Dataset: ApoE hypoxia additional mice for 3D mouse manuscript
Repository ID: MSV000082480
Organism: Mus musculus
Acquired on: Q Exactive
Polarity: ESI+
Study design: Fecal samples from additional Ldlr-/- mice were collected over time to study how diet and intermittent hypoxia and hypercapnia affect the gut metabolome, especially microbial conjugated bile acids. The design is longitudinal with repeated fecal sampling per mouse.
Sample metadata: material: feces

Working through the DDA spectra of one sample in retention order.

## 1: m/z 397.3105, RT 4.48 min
67.0546, 16 C5H7+
69.0702, 11 C5H9+
81.0701, 77 C6H9+
93.0700, 26 C7H9+
95.0857, 49 C7H11+
97.1013, 15 C7H13+
105.0701, 32 C8H9+
107.0857, 35 C8H11+
109.1015, 39 C8H13+
117.0702, 12 C9H9+
119.0859, 24 C9H11+
121.1016, 29 C9H13+
123.1172, 15 C9H15+
131.0861, 23 C10H11+
133.1017, 39 C10H13+
135.1173, 31 C10H15+
145.1016, 52 C11H13+
147.1173, 41 C11H15+
149.1329, 22 C11H17+
157.1014, 11 C12H13+
159.1171, 58 C12H15+
161.1326, 31 C12H17+
173.1330, 19 C13H17+
175.1486, 17 C13H19+
187.1488, 11 C14H19+
199.1489, 14 C15H19+ (C12H22O2 lost)
201.1645, 12 C15H21+ (C12H20O2 lost)
213.1643, 14 C16H21+ (C11H20O2 lost)
215.1797, 36 C16H23+ (C11H18O2 lost)
247.1694, 16 C16H23O2+ (C11H18 lost)
249.1853, 12 C16H25O2+ (C11H16 lost)
339.2687, 11 C24H35O+ (C3H6O lost)
357.2048, 14
357.2791, 100 C24H37O2+ (C3H4 lost)
358.2826, 16
397.3103, 50 C27H41O2+ (precursor)
What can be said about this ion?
Ion formula C27H41O2+; adduct and structure open. Likely class: Steroids and steroid derivatives. Confidence 1.00.

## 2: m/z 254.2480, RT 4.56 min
55.0548, 5 C4H7+ (C12H25NO lost)
56.0500, 11 C3H6N+ (C13H26O lost)
57.0704, 5 C4H9+ (C12H23NO lost)
58.0293, 2 C2H4NO+ (C14H28 lost)
60.0449, 2 C2H6NO+ (C14H26 lost)
67.0546, 8 C5H7+ (C11H25NO lost)
69.0703, 8 C5H9+ (C11H23NO lost)
70.0655, 1 C4H8N+ (C12H24O lost)
71.0495, 1 C4H7O+ (C12H25N lost)
71.0859, 3 C5H11+ (C11H21NO lost)
72.0447, 1 C3H6NO+ (C13H26 lost)
79.0545, 5 C6H7+ (C10H25NO lost)
81.0701, 8 C6H9+ (C10H23NO lost)
82.0653, 4 C5H8N+ (C11H24O lost)
83.0493, 2 C5H7O+ (C11H25N lost)
83.0857, 7 C6H11+ (C10H21NO lost)
85.1013, 2 C6H13+ (C10H19NO lost)
86.0601, 2 C4H8NO+ (C12H24 lost)
93.0700, 6 C7H9+ (C9H23NO lost)
95.0856, 9 C7H11+ (C9H21NO lost)
96.0809, 2 C6H10N+ (C10H22O lost)
97.0650, 1 C6H9O+ (C10H23N lost)
97.1013, 4 C7H13+ (C9H19NO lost)
100.0758, 1 C5H10NO+ (C11H22 lost)
107.0858, 3 C8H11+ (C8H21NO lost)
109.1015, 3 C8H13+ (C8H19NO lost)
121.1016, 4 C9H13+ (C7H19NO lost)
123.1171, 1 C9H15+ (C7H17NO lost)
135.1173, 2 C10H15+ (C6H17NO lost)
183.1747, 1 C12H23O+ (C4H9N lost)
224.2375, 17 C15H30N+ (CH2O lost)
225.2410, 3
236.2375, 11 C16H30N+ (H2O lost)
237.2218, 1 C16H29O+ (NH3 lost)
237.2407, 2
254.2481, 100 C16H32NO+ (precursor)
What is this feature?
Ion formula C16H32NO+; adduct and structure open. Confidence 1.00.

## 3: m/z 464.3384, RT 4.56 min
75.0266, 70
81.0701, 29 C6H9+
90.0550, 85 C3H8NO2+
92.0529, 15
95.0855, 29 C7H11+
104.1072, 35 C5H14NO+
105.0701, 13 C8H9+
107.0857, 25 C8H11+
109.1014, 20 C8H13+
119.0858, 19 C9H11+
121.1014, 25 C9H13+
123.1172, 13
126.0224, 37
133.1015, 22 C10H13+
135.1173, 25 C10H15+
145.1016, 14 C11H13+
147.1172, 28 C11H15+
149.0964, 41 C10H13O+
149.1328, 20 C11H17+
159.1171, 20 C12H15+
161.1326, 24 C12H17+
172.0968, 18 C8H14NO3+ from *C(C)CCC(=O)NC(C)C(=O)O
175.1486, 20 C13H19+
184.0738, 47 C9H12O4+•
189.1279, 29 C13H17O+
201.1646, 24 C15H21+
203.1435, 13 C14H19O+
211.1486, 20 C16H19+
215.1795, 30 C16H23+
229.1591, 16 C16H21O+
321.2579, 36 C24H33+ (C3H13NO5 lost)
339.2684, 55 C24H35O+ (C3H11NO4 lost)
340.2720, 14
428.3162, 100 C27H42NO3+ (2 H2O lost)
429.3215, 34
430.3153, 16
Identity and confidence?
[M+H]+, C27H45NO5, CC(NC(=O)CCC(C)C1CCC2C3C(O)CC4CC(O)CCC4(C)C3CCC12C)C(=O)O, Alanine conjugated chenodeoxycholic acid [level 2]

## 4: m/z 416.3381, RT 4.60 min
60.0813, 10 C3H10N+
67.0546, 3
69.0703, 3
81.0701, 9 C6H9+
83.0857, 3
85.0286, 100 C4H5O2+
86.0319, 4
93.0701, 4 C7H9+
95.0857, 9 C7H11+
105.0700, 2
107.0857, 5 C8H11+
109.1015, 7 C8H13+
119.0858, 5 C9H11+
121.1016, 8 C9H13+
123.1172, 3
126.0224, 3
133.1017, 4
135.1173, 13 C10H15+
144.1023, 3
147.1172, 7 C11H15+
149.1328, 7 C11H17+
159.1170, 3
161.1326, 6 C12H17+
163.1482, 4
175.1486, 5 C13H19+
201.1646, 4
215.1794, 4 C16H23+
221.1539, 3
243.2109, 4
261.1852, 3
275.2009, 2
339.2516, 4
339.2722, 3
357.2792, 37
358.2825, 12
416.3376, 47 C23H46NO5+ (precursor)
Best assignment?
CAR 16:0;O, C23H45NO5, [M+H]+; acylcarnitine by its class-specific fragments.

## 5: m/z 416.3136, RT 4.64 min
67.0546, 6 C5H7+
81.0701, 21 C6H9+
85.0286, 35 C4H5O2+
93.0700, 10 C7H9+
95.0856, 21 C7H11+
105.0701, 8 C8H9+
107.0857, 17 C8H11+
109.1014, 21 C8H13+
119.0859, 11 C9H11+
121.1015, 21 C9H13+
123.1172, 9 C9H15+
133.1016, 12 C10H13+
135.1173, 41 C10H15+
136.1207, 5
147.1172, 24 C11H15+
149.1328, 18 C11H17+
159.1171, 10 C12H15+
161.1326, 29 C12H17+
162.1359, 5
163.1482, 15 C12H19+
173.1330, 5 C13H17+
175.1486, 16 C13H19+
187.1488, 6 C14H19+
189.1643, 6 C14H21+
195.1388, 8 C12H19O2+
201.1645, 9 C15H21+
215.1797, 11 C16H23+
221.1537, 8 C14H21O2+ (C12H21NO lost)
235.1694, 7 C15H23O2+ (C11H19NO lost)
247.1695, 10 C16H23O2+ (C10H19NO lost)
261.1853, 8 C17H25O2+ (C9H17NO lost)
275.2013, 6 C18H27O2+ (C8H15NO lost)
321.2576, 7 C24H33+ (C2H9NO3 lost)
339.2690, 16 C24H35O+ (C2H7NO2 lost)
357.2791, 100 C24H37O2+ (C2H5NO lost)
358.2825, 31
What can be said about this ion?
Ion formula C26H42NO3+; adduct and structure open. Likely class: Steroids and steroid derivatives. Confidence 0.96.

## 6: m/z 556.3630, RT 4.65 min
81.0701, 9 C6H9+
93.0701, 5
95.0857, 10 C7H11+
105.0702, 6
107.0858, 10 C8H11+
109.1015, 9 C8H13+
119.0858, 7 C9H11+
121.1016, 9 C9H13+
133.1017, 6 C10H13+
135.1173, 10 C10H15+
136.0762, 49 C8H10NO+
145.1018, 6 C11H13+
147.1172, 7 C11H15+
149.1327, 6 C11H17+
159.1170, 8 C12H15+
161.1325, 9 C12H17+
165.0549, 46 C9H9O3+
166.0582, 6
173.1330, 4 C13H17+
175.1486, 7 C13H19+
182.0818, 100 C9H12NO3+
183.0850, 8
185.1330, 5 C14H17+
199.1490, 6 C15H19+
201.1647, 6 C15H21+
211.1486, 7 C16H19+
213.1642, 6 C16H21+
215.1797, 12 C16H23+
225.1641, 6 C17H21+
229.1586, 5 C16H21O+
321.2580, 20 C24H33+
322.2619, 5
339.2684, 27 C24H35O+
340.2726, 6
520.3441, 28 C33H46NO4+ (2 H2O lost)
521.3470, 14
Identity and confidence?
[M+H]+ of Tyr-DCA (C33H49NO6); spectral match. N(C(=O)CCC(C)C1CCC2C3CCC4CC(O)CCC4(C)C3CC(O)C12C)C(Cc1ccc(O)cc1)C(=O)O The isomer Tyr-CDCA (CC(CCC(=O)NC(Cc1ccc(O)cc1)C(=O)O)C1CCC2C3C(O)CC4CC(O)CCC4(C)C3CCC12C) fits about as well.

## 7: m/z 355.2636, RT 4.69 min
67.0546, 5 C5H7+
81.0701, 16 C6H9+
83.0857, 6 C6H11+
85.0286, 11 C4H5O2+
93.0700, 9 C7H9+
95.0856, 15 C7H11+
105.0701, 8 C8H9+
107.0857, 16 C8H11+
109.1015, 14 C8H13+
119.0859, 8 C9H11+
121.1015, 11 C9H13+
133.1017, 10 C10H13+
135.1173, 13 C10H15+
145.1016, 66 C11H13+
146.1048, 7
147.1172, 16 C11H15+
149.1328, 33 C11H17+
159.1169, 11 C12H15+ (C12H20O2 lost)
161.1326, 14 C12H17+ (C12H18O2 lost)
163.1483, 9 C12H19+ (C12H16O2 lost)
173.1329, 5 C13H17+ (C11H18O2 lost)
175.1486, 7 C13H19+ (C11H16O2 lost)
185.1331, 5 C14H17+ (C10H18O2 lost)
187.1487, 5 C14H19+ (C10H16O2 lost)
189.1644, 5 C14H21+ (C10H14O2 lost)
199.1489, 12 C15H19+ (C9H16O2 lost)
201.1645, 10 C15H21+ (C9H14O2 lost)
213.1643, 10 C16H21+ (C8H14O2 lost)
215.1796, 13 C16H23+ (C8H12O2 lost)
227.1796, 5 C17H23+ (C7H12O2 lost)
245.1538, 8 C16H21O2+ (C8H14 lost)
247.1694, 6 C16H23O2+ (C8H12 lost)
309.2580, 100 C23H33+ (CH2O2 lost)
310.2613, 27
337.2529, 14 C24H33O+ (H2O lost)
355.2635, 76 C24H35O2+ (precursor)
What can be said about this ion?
Ion formula C24H35O2+; adduct and structure open. Likely class: Steroids and steroid derivatives. Possibly formed in the source. Confidence 1.00.

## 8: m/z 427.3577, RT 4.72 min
81.0701, 5 C6H9+
85.0286, 3
95.0857, 6 C7H11+
109.1015, 4 C8H13+
121.1015, 2
123.1173, 3
137.1331, 2
149.0965, 100 C10H13O+
150.0998, 11
163.1121, 2
175.1123, 11 C12H15O+
189.1281, 53 C13H17O+
190.1314, 7
203.1437, 9 C14H19O+
286.2462, 4
427.3575, 6 C29H47O2+ (precursor)
What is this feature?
Ion formula C29H47O2+; adduct and structure open. Likely class: Prenol lipids. Confidence 1.00.

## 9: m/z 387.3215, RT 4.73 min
67.0546, 2
69.0702, 3
70.0655, 27 C4H8N+
81.0701, 6 C6H9+
83.0858, 3
85.0285, 2
86.0602, 6 C4H8NO+
88.0759, 3
95.0857, 7 C7H11+
105.0700, 2
107.0859, 3
109.1015, 4 C8H13+
115.0870, 100 C5H11N2O+
116.0710, 10 C5H10NO2+
116.0902, 5
119.0861, 3
121.1015, 3
132.0660, 11 C5H10NO3+
133.1019, 3
135.1174, 2
141.0664, 3
145.1016, 3
147.1173, 5 C11H15+
149.0963, 3
159.1170, 3
161.1329, 3
211.1486, 2
215.1801, 5
325.2530, 18
333.2902, 2
335.2379, 5
351.3010, 6 C21H39N2O2+ (2 H2O lost)
353.2480, 9
369.3114, 7 C21H41N2O3+ (H2O lost)
371.2584, 11
387.3226, 4 C21H43N2O4+ (precursor)
Identity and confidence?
Ion formula C21H43N2O4+; adduct and structure open. Likely class: Carboxylic acids and derivatives. Confidence 0.97.

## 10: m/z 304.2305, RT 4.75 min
55.0548, 7 C4H7+
57.0704, 17 C4H9+
61.0112, 40 C2H5S+
67.0546, 11 C5H7+
69.0703, 28 C5H9+
71.0859, 16 C5H11+
81.0701, 29 C6H9+
83.0857, 25 C6H11+
85.1014, 11 C6H13+
93.0699, 12 C7H9+
95.0857, 34 C7H11+
97.0650, 8 C6H9O+
97.1014, 25 C7H13+
107.0858, 19 C8H11+ (C8H23NO2S lost)
109.1016, 29 C8H13+ (C8H21NO2S lost)
111.0808, 9 C7H11O+ (C9H23NOS lost)
111.1172, 13 C8H15+ (C8H19NO2S lost)
113.9639, 7
121.1017, 24 C9H13+ (C7H21NO2S lost)
123.1172, 13 C9H15+ (C7H19NO2S lost)
125.0966, 12 C8H13O+ (C8H21NOS lost)
135.1173, 27 C10H15+ (C6H19NO2S lost)
139.1125, 16 C9H15O+ (C7H19NOS lost)
149.1329, 14 C11H17+ (C5H17NO2S lost)
153.1277, 13 C10H17O+ (C6H17NOS lost)
180.1023, 24
181.1057, 11
191.1801, 56 C14H23+ (C2H11NO2S lost)
199.1525, 9 C12H23S+ (C4H11NO2 lost)
209.1905, 39 C14H25O+ (C2H9NOS lost)
210.1939, 8
227.2009, 15 C14H27O2+ (C2H7NS lost)
253.1259, 7
264.1323, 8
287.2043, 100 C16H31O2S+ (NH3 lost)
288.2076, 21
What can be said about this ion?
Ion formula C16H34NO2S+; adduct and structure open. Confidence 0.92.

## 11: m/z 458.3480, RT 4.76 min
57.0704, 3
60.0813, 22 C3H10N+
67.0546, 4
69.0702, 4
71.0859, 3
81.0701, 8 C6H9+
83.0858, 4 C6H11+
85.0286, 100 C4H5O2+
85.1014, 2
86.0319, 4
93.0701, 2
95.0857, 9 C7H11+
97.1013, 4 C7H13+
107.0857, 3
109.1015, 7 C8H13+
121.1016, 5 C9H13+
123.1172, 3
125.0964, 3
135.1174, 4
137.1332, 2
144.1024, 6 C7H14NO2+
149.0965, 3
149.1328, 3
163.1482, 3
165.0913, 6 C10H13O2+
233.2267, 3
251.2372, 3
279.2319, 3
315.2533, 18 C18H35O4+ (C7H13NO2 lost)
316.2566, 4
381.2639, 2
458.3481, 65 C25H48NO6+ (precursor)
Which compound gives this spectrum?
Fragments are those of a acylcarnitine. Mass fits CAR 18:1;O2, C25H47NO6, as [M+H]+. Only the carbons, unsaturation and extra oxygens of the chain are known.

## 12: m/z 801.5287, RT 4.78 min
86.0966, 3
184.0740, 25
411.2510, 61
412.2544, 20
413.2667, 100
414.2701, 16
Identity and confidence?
No confident match or formula.

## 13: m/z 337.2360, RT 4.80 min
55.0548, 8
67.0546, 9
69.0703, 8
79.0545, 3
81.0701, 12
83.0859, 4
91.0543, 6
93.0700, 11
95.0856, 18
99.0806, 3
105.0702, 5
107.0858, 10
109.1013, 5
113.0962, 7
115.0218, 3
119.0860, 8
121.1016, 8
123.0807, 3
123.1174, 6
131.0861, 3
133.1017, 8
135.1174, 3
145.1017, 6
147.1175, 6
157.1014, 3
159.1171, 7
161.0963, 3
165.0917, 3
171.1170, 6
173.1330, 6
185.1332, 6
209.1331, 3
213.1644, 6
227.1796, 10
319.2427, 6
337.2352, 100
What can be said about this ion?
Not annotated.

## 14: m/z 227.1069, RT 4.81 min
91.0543, 19 C7H7+ (C8H8O2 lost)
97.0286, 3 C5H5O2+ (C10H10 lost)
103.0544, 4 C8H7+ (C7H8O2 lost)
105.0702, 4 C8H9+ (C7H6O2 lost)
107.0494, 3 C7H7O+ (C8H8O lost)
115.0545, 3 C9H7+ (C6H8O2 lost)
116.9521, 4
117.0702, 36 C9H9+ (C6H6O2 lost)
117.9598, 3
118.0735, 4
118.9678, 2
121.0652, 17 C8H9O+ (C7H6O lost)
123.0444, 7 C7H7O2+ (C8H8 lost)
129.0703, 7 C10H9+ (C5H6O2 lost)
131.0861, 6 C10H11+ (C5H4O2 lost)
134.9626, 3
135.0445, 6 C8H7O2+ (C7H8 lost)
141.0704, 3 C11H9+ (C4H6O2 lost)
143.0860, 9 C11H11+ (C4H4O2 lost)
149.0601, 30 C9H9O2+ (C6H6 lost)
150.0634, 2
163.9405, 3
163.9651, 8
165.0702, 2 C13H9+ (C2H6O2 lost)
166.0783, 2
167.0858, 9 C13H11+ (C2H4O2 lost)
177.0706, 2 C14H9+ (CH6O2 lost)
181.1019, 2 C14H13+ (CH2O2 lost)
181.9513, 2
186.1859, 2
194.0734, 4 C14H10O+•
195.0817, 5 C14H11O+ (CH4O lost)
199.1125, 2 C14H15O+ (CO lost)
209.0968, 3 C15H13O+ (H2O lost)
212.0838, 6 C14H12O2+•
227.1069, 100 C15H15O2+ (precursor)
Which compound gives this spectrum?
Ion formula C15H15O2+; adduct and structure open. Confidence 1.00.

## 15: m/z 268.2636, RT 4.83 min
55.0548, 6 C4H7+
56.0500, 11 C3H6N+
57.0704, 5 C4H9+
58.0293, 2 C2H4NO+
60.0449, 2 C2H6NO+
67.0546, 8 C5H7+
69.0703, 9 C5H9+ (C12H25NO lost)
70.0655, 1 C4H8N+ (C13H26O lost)
71.0859, 3 C5H11+ (C12H23NO lost)
72.0447, 1 C3H6NO+ (C14H28 lost)
79.0544, 4 C6H7+ (C11H27NO lost)
81.0701, 9 C6H9+ (C11H25NO lost)
82.0653, 3 C5H8N+ (C12H26O lost)
83.0493, 2 C5H7O+ (C12H27N lost)
83.0857, 7 C6H11+ (C11H23NO lost)
85.1013, 2 C6H13+ (C11H21NO lost)
86.0602, 2 C4H8NO+ (C13H26 lost)
93.0700, 5 C7H9+ (C10H25NO lost)
95.0856, 9 C7H11+ (C10H23NO lost)
96.0808, 1 C6H10N+ (C11H24O lost)
97.0649, 1 C6H9O+ (C11H25N lost)
97.1013, 5 C7H13+ (C10H21NO lost)
100.0758, 1 C5H10NO+ (C12H24 lost)
107.0858, 3 C8H11+ (C9H23NO lost)
109.1015, 4 C8H13+ (C9H21NO lost)
111.1172, 1 C8H15+ (C9H19NO lost)
121.1015, 4 C9H13+ (C8H21NO lost)
123.1172, 1 C9H15+ (C8H19NO lost)
135.1173, 3 C10H15+ (C7H19NO lost)
227.1066, 1
238.2531, 16 C16H32N+ (CH2O lost)
239.2566, 3
250.2531, 12 C17H32N+ (H2O lost)
251.2375, 1 C17H31O+ (NH3 lost)
251.2565, 3
268.2637, 100 C17H34NO+ (precursor)
Identity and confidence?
Ion formula C17H34NO+; adduct and structure open. Confidence 1.00.

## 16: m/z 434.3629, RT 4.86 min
67.0546, 7 C5H7+
69.0702, 9 C5H9+
81.0701, 26 C6H9+
83.0857, 9 C6H11+
93.0700, 10 C7H9+
95.0857, 34 C7H11+
97.1013, 8 C7H13+
105.0701, 6 C8H9+
107.0858, 18 C8H11+
109.1015, 19 C8H13+
111.1172, 7 C8H15+
119.0859, 22 C9H11+
121.1015, 17 C9H13+
123.1172, 7 C9H15+
126.0224, 13
133.1016, 12 C10H13+
135.1173, 21 C10H15+
147.1173, 19 C11H15+
149.1328, 19 C11H17+
159.1170, 7 C12H15+
161.1326, 24 C12H17+
163.1483, 11 C12H19+
165.0913, 7 C10H13O2+
175.1486, 22 C13H19+
187.1487, 7 C14H19+
189.1643, 20 C14H21+
201.1646, 16 C15H21+
203.1800, 14 C15H23+
215.1796, 20 C16H23+
223.1695, 10 C14H23O2+
229.1952, 12 C17H25+
237.1852, 11 C15H25O2+ (C12H23NO lost)
243.2109, 18 C18H27+ (C9H21NO3 lost)
257.2263, 11 C19H29+ (C8H19NO3 lost)
399.3261, 100 C27H43O2+ (H2O + NH3 lost)
400.3295, 34
What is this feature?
Ion formula C27H48NO3+; adduct and structure open. Likely class: Steroids and steroid derivatives. Confidence 1.00.
Chance of each structure for C27H44O3 [M+NH4]+: 30% 3-hydroxy-5-cholestenoic acid, CC(CCCC(C)C1CCC2C3CC=C4CC(O)CCC4(C)C3CCC12C)C(=O)O; 70% not listed

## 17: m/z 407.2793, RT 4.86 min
81.0701, 19 C6H9+
93.0700, 23 C7H9+
95.0856, 65 C7H11+
105.0701, 12 C8H9+
107.0857, 21 C8H11+
109.1015, 17 C8H13+
119.0859, 12 C9H11+
121.1016, 16 C9H13+
126.0224, 23
133.1016, 15 C10H13+
135.1173, 14 C10H15+
145.1016, 29 C11H13+
147.1173, 12 C11H15+
149.1328, 15 C11H17+
159.1170, 21 C12H15+
161.1326, 11 C12H17+
173.1330, 11 C13H17+
199.1489, 14 C15H19+
201.1645, 11 C15H21+
213.1643, 22 C16H21+ (C8H18O5 lost)
215.1797, 15 C16H23+ (C8H16O5 lost)
245.1537, 10 C16H21O2+ (C8H18O3 lost)
307.2424, 11
309.2580, 40 C23H33+ (CH6O5 lost)
325.2529, 19 C23H33O+ (CH6O4 lost)
335.2372, 38 C24H31O+ (H8O4 lost)
336.2405, 10
337.2528, 11
353.2478, 100 C24H33O2+ (3 H2O lost)
354.2512, 31
355.2636, 48
371.2584, 57 C24H35O3+ (2 H2O lost)
372.2617, 23
373.2742, 40
391.2852, 10
407.2794, 14 C24H39O5+ (precursor)
Best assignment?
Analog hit: 12-Ketolithocholic acid | CC(CCC(=O)O)C1CCC2C3CCC4CC(O)CCC4(C)C3CC(=O)C12C | [M+H]+ | delta +15.9949 | +O. That gives C24H38O5 ([M+H]+). Treat the relationship as a lead only.

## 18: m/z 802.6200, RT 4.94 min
81.0701, 3
95.0856, 2
107.0857, 2
109.1014, 2
121.1015, 3
135.1172, 5 C10H15+
147.1172, 3
149.1328, 3
161.1326, 4
163.1482, 2
175.1485, 4
181.1227, 2
184.0739, 5
189.1643, 3
195.1387, 4 C12H19O2+
203.1799, 2
215.1796, 6 C16H23+
221.1538, 4
229.1953, 3
243.2109, 4
247.1694, 3
261.1852, 2
275.2007, 2
321.2578, 4
339.2686, 12 C24H35O+
340.2718, 3
357.2791, 100 C24H37O2+
358.2824, 27
359.2855, 2
375.2897, 7 C24H39O3+
410.3268, 4 C24H44NO4+
What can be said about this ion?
Ion formula C48H84NO8+; adduct and structure open. Another ion of the same compound would help confirm this. Confidence 0.96.
